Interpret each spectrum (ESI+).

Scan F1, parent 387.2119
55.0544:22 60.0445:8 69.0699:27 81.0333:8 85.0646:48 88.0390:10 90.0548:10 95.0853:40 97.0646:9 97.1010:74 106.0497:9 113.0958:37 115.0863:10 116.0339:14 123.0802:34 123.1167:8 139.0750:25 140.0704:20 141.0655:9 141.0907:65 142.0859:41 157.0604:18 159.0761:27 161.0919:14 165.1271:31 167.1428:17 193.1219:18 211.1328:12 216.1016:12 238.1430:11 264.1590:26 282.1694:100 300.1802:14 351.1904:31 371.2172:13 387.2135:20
Ion C18H31N2O7+; neutral C18H30N2O7, RDBE 5; structure open. Eluted at 2.9 min.

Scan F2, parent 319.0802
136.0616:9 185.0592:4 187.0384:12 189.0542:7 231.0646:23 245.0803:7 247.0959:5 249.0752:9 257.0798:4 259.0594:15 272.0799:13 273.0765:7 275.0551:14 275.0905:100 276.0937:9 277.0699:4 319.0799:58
Ion C16H15O7+, likely [M+H]+ of C16H14O7; structure open. (p = 0.89). Eluted at 2.7 min.

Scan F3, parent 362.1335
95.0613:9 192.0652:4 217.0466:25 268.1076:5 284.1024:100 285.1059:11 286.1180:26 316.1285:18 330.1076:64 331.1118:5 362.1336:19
Ion C17H20N3O6+, likely [M+H]+ of C17H19N3O6; structure open. Likely class: Carboxylic acids and derivatives. (p = 0.95). Eluted at 2.4 min.
Chance of each structure for C17H19N3O6 [M+H]+: 0.12 COC1OCc2c(O)c(C)c(O)c(C=NC(Cc3cnc[nH]3)C(=O)O)c21 (in silico) | 0.05 COC1c2c(O)c(C)c(O)c(C)c2C(=O)N1C(Cc1cnc[nH]1)C(=O)O (in silico) | 0.83 not listed

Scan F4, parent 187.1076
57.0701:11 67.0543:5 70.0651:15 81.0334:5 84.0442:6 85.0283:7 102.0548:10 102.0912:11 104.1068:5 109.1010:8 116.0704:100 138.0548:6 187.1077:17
Ion C8H15N2O3+, likely [M+H]+ of C8H14N2O3; structure open. Likely class: Carboxylic acids and derivatives. (p = 0.93). Eluted at 0.3 min.
Chance of each structure for C8H14N2O3 [M+H]+: 0.34 Alanyl-proline, CC(N)C(=O)N1CCCC1C(=O)O | 0.03 1-[2-(methylamino)acetyl]pyrrolidine-2-carboxylic acid, CNCC(=O)N1CCCC1C(=O)O | 0.63 not listed

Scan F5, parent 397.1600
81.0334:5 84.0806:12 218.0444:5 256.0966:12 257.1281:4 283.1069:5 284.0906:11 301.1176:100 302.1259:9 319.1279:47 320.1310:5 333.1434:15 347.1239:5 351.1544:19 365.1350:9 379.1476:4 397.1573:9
Ion C18H25N2O8+, likely [M+H]+ of C18H24N2O8; structure open. (p = 0.92). Eluted at 2.3 min.

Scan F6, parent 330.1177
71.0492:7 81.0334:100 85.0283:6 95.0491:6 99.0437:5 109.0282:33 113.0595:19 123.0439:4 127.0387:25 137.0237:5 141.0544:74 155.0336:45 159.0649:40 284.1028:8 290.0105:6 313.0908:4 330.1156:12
The ion is C14H20NO8+. (p = 1.00). Eluted at 2.5 min.

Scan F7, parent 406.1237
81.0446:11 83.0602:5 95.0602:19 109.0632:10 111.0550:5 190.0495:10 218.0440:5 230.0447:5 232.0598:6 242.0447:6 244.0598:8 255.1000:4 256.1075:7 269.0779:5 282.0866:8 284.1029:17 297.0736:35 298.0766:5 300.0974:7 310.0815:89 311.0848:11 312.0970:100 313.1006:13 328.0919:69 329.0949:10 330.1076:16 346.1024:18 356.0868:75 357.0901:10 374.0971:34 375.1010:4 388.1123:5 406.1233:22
Ion C18H20N3O8+, likely [M+H]+ of C18H19N3O8; structure open. Likely class: Carboxylic acids and derivatives. (p = 0.97). Eluted at 0.9 min.

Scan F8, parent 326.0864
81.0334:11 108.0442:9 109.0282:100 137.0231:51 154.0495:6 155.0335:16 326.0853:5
Ion formula probably C14H16NO8+. (p = 0.51). Eluted at 2.8 min.

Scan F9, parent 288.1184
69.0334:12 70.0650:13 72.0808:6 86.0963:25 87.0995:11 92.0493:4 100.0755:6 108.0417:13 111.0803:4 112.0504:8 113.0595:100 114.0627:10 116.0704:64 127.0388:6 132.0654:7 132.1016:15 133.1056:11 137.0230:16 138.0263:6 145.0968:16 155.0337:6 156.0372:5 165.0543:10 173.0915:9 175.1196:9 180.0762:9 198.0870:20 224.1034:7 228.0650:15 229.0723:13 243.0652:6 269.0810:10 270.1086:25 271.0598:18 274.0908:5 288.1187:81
Formula C11H17N3O6 ([M+H]+), rings plus double bonds: 5. No structure assigned. Eluted at 0.4 min.

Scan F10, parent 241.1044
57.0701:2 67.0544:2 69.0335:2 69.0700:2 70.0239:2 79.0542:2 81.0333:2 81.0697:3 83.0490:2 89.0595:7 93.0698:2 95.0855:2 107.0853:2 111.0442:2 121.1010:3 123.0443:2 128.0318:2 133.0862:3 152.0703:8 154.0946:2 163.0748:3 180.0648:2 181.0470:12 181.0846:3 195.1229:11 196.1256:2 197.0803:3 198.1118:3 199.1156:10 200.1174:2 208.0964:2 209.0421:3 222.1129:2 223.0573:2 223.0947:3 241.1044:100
The ion is C10H18NaO5+. This ion alone may not settle the call. (p = 0.97). Eluted at 0.5 min.

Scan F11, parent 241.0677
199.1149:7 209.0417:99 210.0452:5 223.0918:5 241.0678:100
Ion C9H14NaO6+, likely [M+Na]+ of C9H14O6; structure open. (p = 0.94). Eluted at 0.8 min.

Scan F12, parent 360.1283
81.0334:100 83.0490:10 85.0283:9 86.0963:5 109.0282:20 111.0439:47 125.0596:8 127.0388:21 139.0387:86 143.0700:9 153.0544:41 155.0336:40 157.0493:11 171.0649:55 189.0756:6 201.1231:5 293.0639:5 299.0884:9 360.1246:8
Ion C15H22NO9+, likely [M+NH4]+ of C15H18O9; structure open. (p = 0.97). Eluted at 3.0 min.

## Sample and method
Species: Alternaria
Instrument: Q Exactive
Preparation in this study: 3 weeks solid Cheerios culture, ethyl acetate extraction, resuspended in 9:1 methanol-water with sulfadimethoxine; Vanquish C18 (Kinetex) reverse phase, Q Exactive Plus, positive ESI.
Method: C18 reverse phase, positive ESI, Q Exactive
Material: fungal culture extract
Time: 3 weeks
Extract: ethyl acetate
Project: Chemical and Genetic Fungal Diversity
Accession: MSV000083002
